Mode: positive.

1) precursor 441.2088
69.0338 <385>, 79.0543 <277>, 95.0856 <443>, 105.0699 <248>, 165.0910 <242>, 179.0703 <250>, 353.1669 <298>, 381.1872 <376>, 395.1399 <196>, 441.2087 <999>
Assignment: Likely formula C20H34O9 ([M+Na]+, ion C20H34NaO9+). Retention time: 5.2 min.
Assigned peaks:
- 441.2087 = C20H34NaO9+ (precursor)
- 381.1872 = C18H30NaO7+ (C2H4O2 lost)
- 179.0703 = C10H11O3+
- 165.0910 = C10H13O2+
- 105.0699 = C8H9+
- 95.0856 = C7H11+
- 79.0543 = C6H7+
- 69.0338 = C4H5O+

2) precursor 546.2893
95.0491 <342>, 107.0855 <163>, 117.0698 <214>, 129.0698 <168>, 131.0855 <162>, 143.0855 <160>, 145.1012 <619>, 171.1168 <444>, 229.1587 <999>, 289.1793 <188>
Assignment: Likely formula C26H40O11 ([M+NH4]+, ion C26H44NO11+). Retention time: 5.2 min.
Assigned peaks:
- 289.1793 = C18H25O3+
- 229.1587 = C16H21O+
- 171.1168 = C13H15+
- 145.1012 = C11H13+
- 143.0855 = C11H11+
- 131.0855 = C10H11+
- 129.0698 = C10H9+
- 117.0698 = C9H9+
- 107.0855 = C8H11+
- 95.0491 = C6H7O+

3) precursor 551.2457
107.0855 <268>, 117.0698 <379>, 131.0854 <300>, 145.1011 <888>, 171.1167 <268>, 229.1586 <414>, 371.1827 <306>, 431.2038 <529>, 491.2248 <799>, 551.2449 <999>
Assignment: Likely formula C26H40O11 ([M+Na]+, ion C26H40NaO11+). Retention time: 5.2 min.
Assigned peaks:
- 551.2449 = C26H40NaO11+ (precursor)
- 491.2248 = C24H36NaO9+ (C2H4O2 lost)
- 431.2038 = C22H32NaO7+
- 371.1827 = C20H28NaO5+
- 229.1586 = C16H21O+
- 171.1167 = C13H15+
- 145.1011 = C11H13+
- 131.0854 = C10H11+
- 117.0698 = C9H9+
- 107.0855 = C8H11+

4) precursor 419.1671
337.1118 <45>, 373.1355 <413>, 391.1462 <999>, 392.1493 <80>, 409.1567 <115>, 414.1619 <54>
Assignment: Unassigned. Retention time: 5.2 min.

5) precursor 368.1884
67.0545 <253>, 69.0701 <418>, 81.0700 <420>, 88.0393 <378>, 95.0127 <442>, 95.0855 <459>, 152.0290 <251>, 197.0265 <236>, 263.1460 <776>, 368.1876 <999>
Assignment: Best ion formula, uncertain: C19H30NO4S+. Retention time: 5.2 min.
Assigned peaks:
- 368.1876 = C19H30NO4S+ (precursor)
- 263.1460 = C16H23OS+
- 197.0265 = C9H9O3S+
- 152.0290 = C8H8OS+•
- 95.0855 = C7H11+
- 95.0127 = C5H3O2+
- 88.0393 = C3H6NO2+
- 81.0700 = C6H9+
- 69.0701 = C5H9+
- 67.0545 = C5H7+

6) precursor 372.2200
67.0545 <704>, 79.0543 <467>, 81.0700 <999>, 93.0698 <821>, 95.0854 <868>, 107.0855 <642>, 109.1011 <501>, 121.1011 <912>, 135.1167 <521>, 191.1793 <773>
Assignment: Composition C19H34NO4S+; not identified further. Retention time: 5.3 min.
Assigned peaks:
- 191.1793 = C14H23+
- 135.1167 = C10H15+
- 121.1011 = C9H13+
- 109.1011 = C8H13+
- 107.0855 = C8H11+
- 95.0854 = C7H11+
- 93.0698 = C7H9+
- 81.0700 = C6H9+
- 79.0543 = C6H7+
- 67.0545 = C5H7+

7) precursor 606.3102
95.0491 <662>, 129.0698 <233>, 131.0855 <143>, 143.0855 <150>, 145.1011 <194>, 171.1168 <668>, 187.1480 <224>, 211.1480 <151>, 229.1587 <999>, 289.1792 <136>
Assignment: Likely formula C28H44O13 ([M+NH4]+, ion C28H48NO13+). Retention time: 5.2 min.
Assigned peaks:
- 289.1792 = C18H25O3+
- 229.1587 = C16H21O+
- 211.1480 = C16H19+
- 187.1480 = C14H19+
- 171.1168 = C13H15+
- 145.1011 = C11H13+
- 143.0855 = C11H11+
- 131.0855 = C10H11+
- 129.0698 = C10H9+
- 95.0491 = C6H7O+

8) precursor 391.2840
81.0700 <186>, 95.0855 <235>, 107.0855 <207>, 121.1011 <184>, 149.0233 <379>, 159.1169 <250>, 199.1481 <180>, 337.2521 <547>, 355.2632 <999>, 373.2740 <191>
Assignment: Likely formula C24H38O4 ([M+H]+, ion C24H39O4+). Likely class: Steroids and steroid derivatives. Retention time: 5.3 min.
Possible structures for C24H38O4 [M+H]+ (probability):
- 3beta,6beta-Dihydroxychol-4-en-24-oic Acid, CC(CCC(=O)O)C1CCC2C3CC(O)C4=CC(O)CCC4(C)C3CCC12C, p=6%
- 3beta,7beta-Dihydroxychol-5-en-24-oic Acid, CC(CCC(=O)O)C1CCC2C3C(O)C=C4CC(O)CCC4(C)C3CCC12C, p=6%
- not listed, p=88%
Assigned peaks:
- 373.2740 = C24H37O3+ (H2O lost)
- 355.2632 = C24H35O2+ (2 H2O lost)
- 337.2521 = C24H33O+ (3 H2O lost)
- 199.1481 = C15H19+
- 159.1169 = C12H15+
- 149.0233 = C8H5O3+
- 121.1011 = C9H13+
- 107.0855 = C8H11+
- 95.0855 = C7H11+
- 81.0700 = C6H9+

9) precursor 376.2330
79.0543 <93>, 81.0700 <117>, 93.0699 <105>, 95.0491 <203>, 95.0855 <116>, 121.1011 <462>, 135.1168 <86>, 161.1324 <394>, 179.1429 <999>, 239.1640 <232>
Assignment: Likely formula C18H30O7 ([M+NH4]+, ion C18H34NO7+). Retention time: 5.3 min.
Assigned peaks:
- 239.1640 = C14H23O3+
- 179.1429 = C12H19O+
- 161.1324 = C12H17+
- 135.1168 = C10H15+
- 121.1011 = C9H13+
- 95.0855 = C7H11+
- 95.0491 = C6H7O+
- 93.0699 = C7H9+
- 81.0700 = C6H9+
- 79.0543 = C6H7+

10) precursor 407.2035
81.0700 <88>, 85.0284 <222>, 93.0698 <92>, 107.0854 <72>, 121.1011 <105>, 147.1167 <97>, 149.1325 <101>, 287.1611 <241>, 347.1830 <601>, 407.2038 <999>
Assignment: Likely formula C20H32O7 ([M+Na]+, ion C20H32NaO7+). Retention time: 5.2 min.
Assigned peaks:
- 407.2038 = C20H32NaO7+ (precursor)
- 347.1830 = C18H28NaO5+ (C2H4O2 lost)
- 287.1611 = C16H24NaO3+
- 149.1325 = C11H17+
- 147.1167 = C11H15+
- 121.1011 = C9H13+
- 107.0854 = C8H11+
- 93.0698 = C7H9+
- 85.0284 = C4H5O2+
- 81.0700 = C6H9+

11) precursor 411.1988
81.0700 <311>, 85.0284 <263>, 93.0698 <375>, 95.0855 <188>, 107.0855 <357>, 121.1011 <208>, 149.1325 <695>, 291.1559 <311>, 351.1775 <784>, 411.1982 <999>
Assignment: Likely formula C19H32O8 ([M+Na]+, ion C19H32NaO8+). Likely class: Carboxylic acids and derivatives. Retention time: 5.3 min.
Assigned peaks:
- 411.1982 = C19H32NaO8+ (precursor)
- 351.1775 = C17H28NaO6+ (C2H4O2 lost)
- 291.1559 = C15H24NaO4+
- 149.1325 = C11H17+
- 121.1011 = C9H13+
- 107.0855 = C8H11+
- 95.0855 = C7H11+
- 93.0698 = C7H9+
- 85.0284 = C4H5O2+
- 81.0700 = C6H9+

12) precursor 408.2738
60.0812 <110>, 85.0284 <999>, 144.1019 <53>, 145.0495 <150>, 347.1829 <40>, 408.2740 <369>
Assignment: [M+H]+ of CAR 16:4;O, C23H37NO5 (rule-based lipid annotation). Retention time: 5.3 min.
Assigned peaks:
- 408.2740 = C23H38NO5+ (precursor)
- 145.0495 = C6H9O4+
- 144.1019 = C7H14NO2+
- 85.0284 = C4H5O2+
- 60.0812 = C3H10N+

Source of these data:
Species: Homo sapiens
MS platform: Q Exactive
Study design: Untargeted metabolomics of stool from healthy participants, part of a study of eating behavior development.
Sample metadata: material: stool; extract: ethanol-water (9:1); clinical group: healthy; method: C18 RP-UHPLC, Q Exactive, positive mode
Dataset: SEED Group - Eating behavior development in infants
Keywords: Metabolomics
Repository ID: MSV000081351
